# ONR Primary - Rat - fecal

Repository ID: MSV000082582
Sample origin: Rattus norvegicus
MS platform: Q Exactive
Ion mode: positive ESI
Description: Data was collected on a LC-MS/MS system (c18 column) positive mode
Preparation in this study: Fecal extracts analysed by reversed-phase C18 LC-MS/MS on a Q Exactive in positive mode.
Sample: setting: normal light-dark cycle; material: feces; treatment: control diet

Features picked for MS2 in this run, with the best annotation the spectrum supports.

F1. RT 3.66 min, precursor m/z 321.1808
* mz 55.055 intens 85 "C4H7+"
* mz 83.086 intens 237 "C6H11+"
* mz 108.081 intens 606 "C7H10N+"
* mz 126.091 intens 461 "C7H12NO+"
* mz 136.076 intens 164 "C8H10NO+"
* mz 150.092 intens 874 "C9H12NO+"
* mz 151.095 intens 53
* mz 168.102 intens 999 "C9H14NO2+"
* mz 169.105 intens 31
* mz 178.086 intens 550 "C10H12NO2+"
* mz 196.097 intens 248 "C10H14NO3+"
* mz 233.165 intens 26
* mz 261.160 intens 54 "C15H21N2O2+ (loss of C2H4O2)"
* mz 275.175 intens 374 "C16H23N2O2+ (loss of CH2O2)"
* mz 276.179 intens 26
* mz 285.158 intens 30
* mz 293.186 intens 71 "C16H25N2O3+ (loss of CO)"
* mz 303.170 intens 265 "C17H23N2O3+ (loss of H2O)"
* mz 304.174 intens 22
* mz 321.180 intens 108 "C17H25N2O4+ precursor"
Annotation: Likely formula C17H24N2O4 ([M+H]+, ion C17H25N2O4+).

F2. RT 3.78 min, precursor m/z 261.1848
* mz 61.027 intens 51
* mz 90.977 intens 138
* mz 133.102 intens 263 "C10H13+"
* mz 147.117 intens 135 "C11H15+"
* mz 159.117 intens 514 "C12H15+"
* mz 179.107 intens 94 "C11H15O2+ (loss of C6H10)"
* mz 215.180 intens 999 "C16H23+ (loss of CH2O2)"
* mz 237.908 intens 88
* mz 243.174 intens 92 "C17H23O+ (loss of H2O)"
* mz 261.185 intens 433 "C17H25O2+ precursor"
Annotation: The ion is C17H25O2+.

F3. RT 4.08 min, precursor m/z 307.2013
* mz 83.086 intens 45 "C6H11+"
* mz 122.097 intens 375 "C8H12N+"
* mz 126.091 intens 79 "C7H12NO+"
* mz 164.107 intens 115 "C10H14NO+"
* mz 182.118 intens 999 "C10H16NO2+"
* mz 183.121 intens 51
* mz 247.181 intens 189 "C15H23N2O+ (loss of C2H4O2)"
* mz 307.202 intens 79 "C17H27N2O3+ precursor"
Annotation: Ion formula probably C17H27N2O3+.

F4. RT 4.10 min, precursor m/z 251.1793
* mz 70.035 intens 25
* mz 167.086 intens 237 "C13H11+ (loss of C6H12)"
* mz 208.124 intens 48
* mz 209.133 intens 722 "C16H17+ (loss of C3H6)"
* mz 210.136 intens 59
* mz 251.180 intens 999 "C19H23+ precursor"
Annotation: The ion is C19H23+.

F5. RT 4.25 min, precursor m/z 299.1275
* mz 57.023 intens 36
* mz 107.049 intens 661 "C7H7O+"
* mz 111.092 intens 38
* mz 133.065 intens 999 "C9H9O+"
* mz 145.065 intens 59 "C10H9O+"
* mz 245.096 intens 67 "C18H13O+ (loss of 3 H2O)"
* mz 263.107 intens 148 "C18H15O2+ (loss of 2 H2O)"
Annotation: Level 2: Enterolactone | C18H18O4 | [M+H]+ | O=C1OCC(Cc2cccc(O)c2)C1Cc1cccc(O)c1

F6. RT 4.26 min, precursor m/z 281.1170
* mz 82.945 intens 209
* mz 85.005 intens 37
* mz 133.065 intens 999 "C9H9O+"
* mz 134.069 intens 43
* mz 263.107 intens 85 "C18H15O2+ (loss of H2O)"
* mz 281.118 intens 196 "C18H17O3+ precursor"
Annotation: The ion is C18H17O3+.

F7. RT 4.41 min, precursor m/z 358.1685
* mz 65.020 intens 52
* mz 99.044 intens 69 "C5H7O2+"
* mz 106.847 intens 74
* mz 227.074 intens 344 "C11H15O3S+"
* mz 243.138 intens 972 "C16H19O2+"
* mz 261.149 intens 999 "C16H21O3+ (loss of CH7NO2S)"
* mz 267.874 intens 64
* mz 278.282 intens 87
* mz 341.143 intens 276
Annotation: Likely formula C17H24O5S ([M+NH4]+, ion C17H28NO5S+).

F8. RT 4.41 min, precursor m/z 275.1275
* mz 76.910 intens 23
* mz 95.086 intens 39 "C7H11+"
* mz 124.085 intens 25
* mz 133.065 intens 193 "C9H9O+"
* mz 145.101 intens 25 "C11H13+"
* mz 148.950 intens 23
* mz 150.057 intens 22
* mz 151.075 intens 128 "C9H11O2+"
* mz 162.068 intens 54 "C10H10O2+•"
* mz 179.070 intens 144 "C10H11O3+ (loss of C6H8O)"
* mz 257.835 intens 28
* mz 275.128 intens 999 "C16H19O4+ precursor"
Annotation: The ion is C16H19O4+.

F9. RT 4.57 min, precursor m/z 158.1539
* mz 57.034 intens 16 "C3H5O+"
* mz 57.070 intens 108 "C4H9+"
* mz 76.933 intens 9
* mz 90.977 intens 43
* mz 102.091 intens 402 "C5H12NO+ (loss of C4H8)"
* mz 116.107 intens 9
* mz 117.960 intens 28
* mz 158.154 intens 999 "C9H20NO+ precursor"
Annotation: Likely formula C9H19NO ([M+H]+, ion C9H20NO+).

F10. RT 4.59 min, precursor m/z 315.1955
* mz 75.082 intens 24
* mz 77.997 intens 22
* mz 91.911 intens 24
* mz 157.102 intens 34
* mz 175.111 intens 59 "C12H15O+"
* mz 181.100 intens 33
* mz 189.128 intens 101 "C13H17O+"
* mz 195.117 intens 319 "C15H15+"
* mz 206.962 intens 26
* mz 209.131 intens 51
* mz 211.148 intens 39
* mz 213.127 intens 55 "C15H17O+"
* mz 223.149 intens 32
* mz 251.179 intens 651 "C19H23+ (loss of CH2O2 + H2O)"
* mz 269.160 intens 40
* mz 269.190 intens 999 "C19H25O+ (loss of CH2O2)"
* mz 270.193 intens 127
* mz 297.185 intens 190 "C20H25O2+ (loss of H2O)"
* mz 315.196 intens 122 "C20H27O3+ precursor"
Annotation: The ion is C20H27O3+.

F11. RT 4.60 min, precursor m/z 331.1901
* mz 95.086 intens 25
* mz 107.086 intens 59 "C8H11+"
* mz 133.065 intens 120 "C9H9O+"
* mz 143.086 intens 23
* mz 145.065 intens 197 "C10H9O+"
* mz 157.101 intens 51 "C12H13+"
* mz 159.081 intens 627 "C11H11O+"
* mz 161.096 intens 21
* mz 163.075 intens 59 "C10H11O2+"
* mz 171.117 intens 46 "C13H15+"
* mz 173.096 intens 22
* mz 185.096 intens 139 "C13H13O+"
* mz 197.096 intens 26
* mz 203.107 intens 579 "C13H15O2+"
* mz 204.110 intens 25
* mz 211.112 intens 22
* mz 239.143 intens 116 "C17H19O+ (loss of C3H8O3)"
* mz 267.145 intens 21
* mz 267.174 intens 204 "C19H23O+ (loss of CH2O2 + H2O)"
* mz 285.148 intens 252 "C18H21O3+ (loss of C2H6O)"
* mz 285.184 intens 63 "C19H25O2+ (loss of CH2O2)"
* mz 286.152 intens 21
* mz 313.179 intens 999 "C20H25O3+ (loss of H2O)"
* mz 314.183 intens 82
* mz 331.190 intens 635 "C20H27O4+ precursor"
Annotation: The ion is C20H27O4+.

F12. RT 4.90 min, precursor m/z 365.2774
* mz 126.053 intens 592 "C4H9NNaO2+"
* mz 169.179 intens 37
* mz 240.232 intens 257 "C15H30NO+"
* mz 262.214 intens 519 "C15H29NNaO+"
* mz 268.974 intens 39
* mz 276.796 intens 44
* mz 292.015 intens 35
* mz 307.272 intens 519 "C17H36N2NaO+ (loss of C2H2O2)"
* mz 365.278 intens 999 "C19H38N2NaO3+ precursor"
Annotation: [M+Na]+ of C19H38N2O3: Lauramidopropyl betaine, CCCCCCCCCCCC(=O)NCCC[N+](C)(C)CC(=O)[O-], or an isomer much like it.
Structure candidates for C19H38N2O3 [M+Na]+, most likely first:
- 0.94 Lauramidopropyl betaine, CCCCCCCCCCCC(=O)NCCC[N+](C)(C)CC(=O)[O-]
- 0.06 none of these

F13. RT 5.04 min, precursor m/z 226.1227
* mz 90.977 intens 236
* mz 91.054 intens 999 "C7H7+"
* mz 92.058 intens 23
* mz 148.076 intens 76 "C9H10NO+ (loss of C6H6)"
* mz 158.964 intens 21
* mz 162.008 intens 25
* mz 181.101 intens 88 "C14H13+ (loss of CH3NO)"
* mz 226.122 intens 101 "C15H16NO+ precursor"
Annotation: The ion is C15H16NO+.

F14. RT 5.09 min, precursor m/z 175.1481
* mz 51.916 intens 36
* mz 54.032 intens 35
* mz 81.070 intens 306 "C6H9+ (loss of C7H10)"
* mz 88.022 intens 97
* mz 91.055 intens 234 "C7H7+ (loss of C6H12)"
* mz 93.070 intens 337 "C7H9+ (loss of C6H10)"
* mz 95.086 intens 69 "C7H11+ (loss of C6H8)"
* mz 105.070 intens 190 "C8H9+ (loss of C5H10)"
* mz 107.086 intens 213 "C8H11+ (loss of C5H8)"
* mz 119.086 intens 437 "C9H11+ (loss of C4H8)"
* mz 130.033 intens 56
* mz 133.101 intens 327 "C10H13+ (loss of C3H6)"
* mz 135.044 intens 55
* mz 147.117 intens 197 "C11H15+ (loss of C2H4)"
* mz 161.136 intens 57
* mz 175.148 intens 999 "C13H19+ precursor"
Annotation: The ion is C13H19+.

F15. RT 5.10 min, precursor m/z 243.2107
* mz 73.014 intens 28
* mz 81.070 intens 168 "C6H9+"
* mz 82.999 intens 27
* mz 95.086 intens 58 "C7H11+"
* mz 105.070 intens 29 "C8H9+"
* mz 107.086 intens 110 "C8H11+"
* mz 109.101 intens 61 "C8H13+"
* mz 115.938 intens 34
* mz 119.086 intens 34 "C9H11+"
* mz 123.117 intens 36 "C9H15+"
* mz 133.101 intens 61 "C10H13+"
* mz 135.117 intens 60 "C10H15+"
* mz 145.100 intens 39 "C11H13+ (loss of C7H14)"
* mz 147.117 intens 177 "C11H15+ (loss of C7H12)"
* mz 149.133 intens 40 "C11H17+ (loss of C7H10)"
* mz 159.117 intens 37 "C12H15+ (loss of C6H12)"
* mz 161.133 intens 68 "C12H17+ (loss of C6H10)"
* mz 187.148 intens 62 "C14H19+ (loss of C4H8)"
* mz 201.165 intens 39 "C15H21+ (loss of C3H6)"
* mz 226.081 intens 58
* mz 243.211 intens 999 "C18H27+ precursor"
Annotation: The ion is C18H27+.

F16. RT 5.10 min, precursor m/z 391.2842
* mz 56.032 intens 42
* mz 81.070 intens 66
* mz 91.054 intens 53
* mz 93.070 intens 55
* mz 95.086 intens 81 "C7H11+"
* mz 105.070 intens 92 "C8H9+"
* mz 107.086 intens 320 "C8H11+"
* mz 109.101 intens 79 "C8H13+"
* mz 119.086 intens 175 "C9H11+"
* mz 121.101 intens 358 "C9H13+"
* mz 133.101 intens 98 "C10H13+"
* mz 135.117 intens 88 "C10H15+"
* mz 145.101 intens 65 "C11H13+"
* mz 147.117 intens 214 "C11H15+"
* mz 149.023 intens 93
* mz 149.133 intens 116 "C11H17+"
* mz 157.101 intens 61 "C12H13+"
* mz 159.117 intens 66 "C12H15+"
* mz 161.133 intens 205 "C12H17+"
* mz 187.147 intens 67 "C14H19+"
* mz 199.148 intens 89 "C15H19+"
* mz 201.164 intens 226 "C15H21+"
* mz 213.163 intens 90 "C16H21+"
* mz 215.180 intens 763 "C16H23+"
* mz 224.156 intens 49
* mz 233.189 intens 71
* mz 255.175 intens 59
* mz 309.257 intens 292 "C23H33+ (loss of CH6O4)"
* mz 319.243 intens 63 "C24H31+ (loss of H8O4)"
* mz 327.268 intens 999 "C23H35O+ (loss of CH2O2 + H2O)"
* mz 328.273 intens 187
* mz 337.253 intens 309 "C24H33O+ (loss of 3 H2O)"
* mz 355.263 intens 519 "C24H35O2+ (loss of 2 H2O)"
* mz 356.272 intens 54
* mz 373.275 intens 445 "C24H37O3+ (loss of H2O)"
* mz 374.279 intens 66
Annotation: C24H38O4, [M+H]+: 12-Ketolithocholic acid or an isomer (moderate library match). CC(CCC(=O)O)C1CCC2C3CCC4CC(O)CCC4(C)C3CC(=O)C12C

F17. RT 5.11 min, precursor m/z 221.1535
* mz 55.055 intens 41 "C4H7+"
* mz 67.055 intens 21
* mz 69.070 intens 44 "C5H9+"
* mz 79.054 intens 57 "C6H7+"
* mz 81.070 intens 189 "C6H9+"
* mz 85.065 intens 81 "C5H9O+"
* mz 91.054 intens 29
* mz 93.070 intens 185 "C7H9+"
* mz 95.086 intens 96 "C7H11+"
* mz 101.060 intens 43 "C5H9O2+"
* mz 105.070 intens 156 "C8H9+"
* mz 107.086 intens 431 "C8H11+"
* mz 109.065 intens 52 "C7H9O+"
* mz 119.086 intens 161 "C9H11+"
* mz 121.101 intens 69 "C9H13+"
* mz 127.075 intens 87 "C7H11O2+ (loss of C7H10)"
* mz 133.101 intens 98 "C10H13+ (loss of C4H8O2)"
* mz 143.085 intens 66 "C11H11+ (loss of C3H10O2)"
* mz 145.101 intens 39
* mz 147.080 intens 46 "C10H11O+ (loss of C4H10O)"
* mz 147.116 intens 40 "C11H15+ (loss of C3H6O2)"
* mz 157.101 intens 35
* mz 159.117 intens 149 "C12H15+ (loss of C2H6O2)"
* mz 161.096 intens 55 "C11H13O+ (loss of C3H8O)"
* mz 161.133 intens 999 "C12H17+ (loss of C2H4O2)"
* mz 162.136 intens 46
* mz 165.091 intens 93 "C10H13O2+ (loss of C4H8)"
* mz 175.112 intens 54 "C12H15O+ (loss of C2H6O)"
* mz 175.148 intens 122 "C13H19+ (loss of CH2O2)"
* mz 185.132 intens 220 "C14H17+ (loss of 2 H2O)"
* mz 203.143 intens 317 "C14H19O+ (loss of H2O)"
* mz 204.147 intens 24
* mz 221.154 intens 504 "C14H21O2+ precursor"
Annotation: Likely formula C14H20O2 ([M+H]+, ion C14H21O2+).

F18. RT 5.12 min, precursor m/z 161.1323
* mz 55.055 intens 39 "C4H7+"
* mz 67.055 intens 85 "C5H7+ (loss of C7H10)"
* mz 69.070 intens 51 "C5H9+ (loss of C7H8)"
* mz 79.054 intens 60 "C6H7+ (loss of C6H10)"
* mz 81.070 intens 194 "C6H9+ (loss of C6H8)"
* mz 91.054 intens 198 "C7H7+ (loss of C5H10)"
* mz 93.070 intens 132 "C7H9+ (loss of C5H8)"
* mz 95.086 intens 86 "C7H11+ (loss of C5H6)"
* mz 105.070 intens 538 "C8H9+ (loss of C4H8)"
* mz 106.073 intens 31
* mz 107.086 intens 58 "C8H11+ (loss of C4H6)"
* mz 117.070 intens 20
* mz 119.086 intens 493 "C9H11+ (loss of C3H6)"
* mz 120.089 intens 25
* mz 133.101 intens 341 "C10H13+ (loss of C2H4)"
* mz 134.105 intens 19
* mz 161.133 intens 999 "C12H17+ precursor"
Annotation: The ion is C12H17+.
